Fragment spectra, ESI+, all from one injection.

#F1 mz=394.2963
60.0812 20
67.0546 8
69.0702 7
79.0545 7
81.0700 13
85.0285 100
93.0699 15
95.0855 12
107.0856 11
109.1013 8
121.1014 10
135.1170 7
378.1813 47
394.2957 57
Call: The ion is C23H40NO4+. Class: Fatty Acyls. Confidence 1.00. Retention 293 s.
Peak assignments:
394.2957 precursor
135.1170 C10H15+
121.1014 C9H13+
109.1013 C8H13+
107.0856 C8H11+
95.0855 C7H11+
93.0699 C7H9+
85.0285 C4H5O2+
81.0700 C6H9+
79.0545 C6H7+
69.0702 C5H9+
67.0546 C5H7+
60.0812 C3H10N+

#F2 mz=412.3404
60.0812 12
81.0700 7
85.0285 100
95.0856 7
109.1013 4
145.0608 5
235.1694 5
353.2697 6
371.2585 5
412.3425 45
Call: acylcarnitine; CAR 17:1; C24H45NO4; [M+H]+. Retention 315 s.
Peak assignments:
412.3425 precursor
353.2697 C21H37O4+ (C3H9N lost)
109.1013 C8H13+
95.0856 C7H11+
85.0285 C4H5O2+
81.0700 C6H9+
60.0812 C3H10N+

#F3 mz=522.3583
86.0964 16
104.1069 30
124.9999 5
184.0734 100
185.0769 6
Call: The ion is C26H53NO7P+. Class: Glycerophospholipids. Confidence 1.00. Retention 312 s.
Peak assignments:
184.0734 C5H15NO4P+
124.9999 C2H6O4P+
104.1069 C5H14NO+
86.0964 C5H12N+

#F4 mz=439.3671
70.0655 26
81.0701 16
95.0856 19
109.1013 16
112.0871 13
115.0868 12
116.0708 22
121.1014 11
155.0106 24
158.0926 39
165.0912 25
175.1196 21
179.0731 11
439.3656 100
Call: C24H47N4O3+; most likely C24H46N4O3 as [M+H]+. No structure assigned. Class: Carboxylic acids and derivatives. Confidence 0.96. Retention 308 s.
Peak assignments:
439.3656 precursor
179.0731 C13H9N+•
175.1196 C6H15N4O2+
165.0912 C10H13O2+
158.0926 C6H12N3O2+
121.1014 C9H13+
116.0708 C5H10NO2+
115.0868 C5H11N2O+
112.0871 C5H10N3+
109.1013 C8H13+
95.0856 C7H11+
81.0701 C6H9+
70.0655 C4H8N+

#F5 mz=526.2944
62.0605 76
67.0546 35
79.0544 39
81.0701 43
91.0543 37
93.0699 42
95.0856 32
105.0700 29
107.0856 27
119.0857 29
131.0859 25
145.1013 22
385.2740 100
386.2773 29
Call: The ion is C27H45NO7P+. Confidence 1.00. Retention 306 s.
Peak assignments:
385.2740 C25H37O3+
145.1013 C11H13+
131.0859 C10H11+
119.0857 C9H11+
107.0856 C8H11+
105.0700 C8H9+
95.0856 C7H11+
93.0699 C7H9+
91.0543 C7H7+
81.0701 C6H9+
79.0544 C6H7+
67.0546 C5H7+
62.0605 C2H8NO+

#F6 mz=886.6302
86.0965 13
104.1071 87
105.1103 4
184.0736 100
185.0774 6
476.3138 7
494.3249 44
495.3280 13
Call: Lipid: PC 44:8 (C52H88NO8P, [M+H]+). Retention 303 s.
Peak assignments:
184.0736 C5H15NO4P+
104.1071 C5H14NO+
86.0965 C5H12N+

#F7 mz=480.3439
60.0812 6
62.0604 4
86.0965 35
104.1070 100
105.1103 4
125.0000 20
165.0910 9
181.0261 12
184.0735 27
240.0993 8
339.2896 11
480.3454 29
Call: The ion is C24H51NO6P+. Confidence 1.00. Retention 317 s.
Peak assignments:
480.3454 precursor
339.2896 C21H39O3+
240.0993 C8H19NO5P+
184.0735 C5H15NO4P+
181.0261 C5H10O5P+
165.0910 C10H13O2+
125.0000 C2H6O4P+
104.1070 C5H14NO+
86.0965 C5H12N+
62.0604 C2H8NO+
60.0812 C3H10N+

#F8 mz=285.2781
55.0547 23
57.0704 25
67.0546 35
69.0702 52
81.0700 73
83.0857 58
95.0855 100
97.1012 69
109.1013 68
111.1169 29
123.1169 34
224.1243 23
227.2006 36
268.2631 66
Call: The ion is C18H37O2+. Confidence 1.00. Retention 292 s.
Peak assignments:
227.2006 C14H27O2+ (C4H10 lost)
123.1169 C9H15+
111.1169 C8H15+
109.1013 C8H13+
97.1012 C7H13+
95.0855 C7H11+
83.0857 C6H11+
81.0700 C6H9+
69.0702 C5H9+
67.0546 C5H7+
57.0704 C4H9+
55.0547 C4H7+

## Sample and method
Organism or sample type: Mus musculus
Instrument: Q-Exactive
Preparation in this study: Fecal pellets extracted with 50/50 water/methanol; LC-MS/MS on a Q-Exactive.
This injection: material: feces; genotype: LDLR knockout; extract: 50/50 water/methanol; dose: 6 weeks; time: collection 3; latitude and longitude as deposited: 32.84 N, 117.26 W; treatment: intermittent hypoxia (IHH); medium: high-fat diet; setting: In chamber; cage: 5
Data set: Mouse Fecal Metabolites
Keywords: Mouse, Fecal, Feces
Repository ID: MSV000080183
